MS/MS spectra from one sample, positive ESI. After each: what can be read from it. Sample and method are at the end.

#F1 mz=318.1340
4–15 %: 115.0541 [C9H7+] / 143.0490 [C10H7O+] / 171.0440 [C11H7O2+] / 173.0594 [C11H9O2+]
> 50 %: 201.0545 [C12H9O3+]
Composition C17H20NO5+; not identified further. RT = 195 s

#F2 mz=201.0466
≤ 4 %: 193.0760
4–15 %: 183.0805
15–50 %: 165.0699 [C13H9+]
> 50 %: 166.0777 [C13H10+•] / 201.0464 [precursor]
Composition C13H10Cl+; not identified further. RT = 197 s

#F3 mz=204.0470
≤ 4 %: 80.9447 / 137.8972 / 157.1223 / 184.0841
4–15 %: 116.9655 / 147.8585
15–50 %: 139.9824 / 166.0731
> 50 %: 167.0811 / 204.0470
Unassigned. RT = 198 s

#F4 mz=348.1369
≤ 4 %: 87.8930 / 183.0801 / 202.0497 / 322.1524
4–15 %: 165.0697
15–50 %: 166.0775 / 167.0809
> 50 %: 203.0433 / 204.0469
Unknown. RT = 198 s

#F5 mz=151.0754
≤ 4 %: 79.0544 [C6H7+] / 81.0700 [C6H9+] / 83.0492 [C5H7O+] / 93.0700 [C7H9+] / 100.0244 / 105.0031 / 107.0855 [C8H11+] / 108.0568 / 128.0194
4–15 %: 87.0042 / 105.0698 [C8H9+]
15–50 %: 95.0855 [C7H11+] / 123.0804 [C8H11O+]
> 50 %: 151.0753 [precursor]
Composition C9H11O2+; not identified further. RT = 199 s

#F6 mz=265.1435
≤ 4 %: 81.0701 / 95.0854 [C7H11+] / 119.0498 / 123.0807 [C8H11O+] / 139.0710 / 252.1500
4–15 %: 152.0793 / 203.1073 [C13H15O2+] / 247.1320 [C15H19O3+] / 265.1399
> 50 %: 151.0754 [C9H11O2+]
C15H20O4, seen as [M+H]+. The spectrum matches Gamma-CEHC, Cc1c(O)cc2c(c1C)OC(C)(CCC(=O)O)CC2 (MSI level 2). RT = 199 s

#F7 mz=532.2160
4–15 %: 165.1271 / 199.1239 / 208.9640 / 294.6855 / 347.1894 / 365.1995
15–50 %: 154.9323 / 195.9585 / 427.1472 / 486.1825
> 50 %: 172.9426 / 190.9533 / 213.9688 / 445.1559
Unknown. RT = 201 s

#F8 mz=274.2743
≤ 4 %: 71.0860 [C5H11+] / 84.9596 / 142.0235 / 167.0180 / 167.0344
4–15 %: 70.0655 / 88.0759 / 102.0914 / 106.0860 / 121.0282 / 232.9278 / 250.9382 / 256.2638 [C16H34NO+]
> 50 %: 274.2741 [precursor]
Composition C16H36NO2+; not identified further. RT = 204 s

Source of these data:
Organisms in the study include: Homo sapiens, Solanum lycopersicum
MS platform: Q Exactive
Study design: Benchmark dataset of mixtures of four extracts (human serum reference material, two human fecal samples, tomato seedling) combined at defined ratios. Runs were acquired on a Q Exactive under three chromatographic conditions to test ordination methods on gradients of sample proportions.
This injection: extract: 70/30 methanol/water, SPE; method: C18 chromatography, positive mode, Q Exactive; group: mixture percent fecal 1_fecal 2_tomato_serum: 0_0_0_100; material: human serum (NIST SRM 1950)
Title: Gradient benchmark dataset for ordination methods (q-Orbitrap data only)
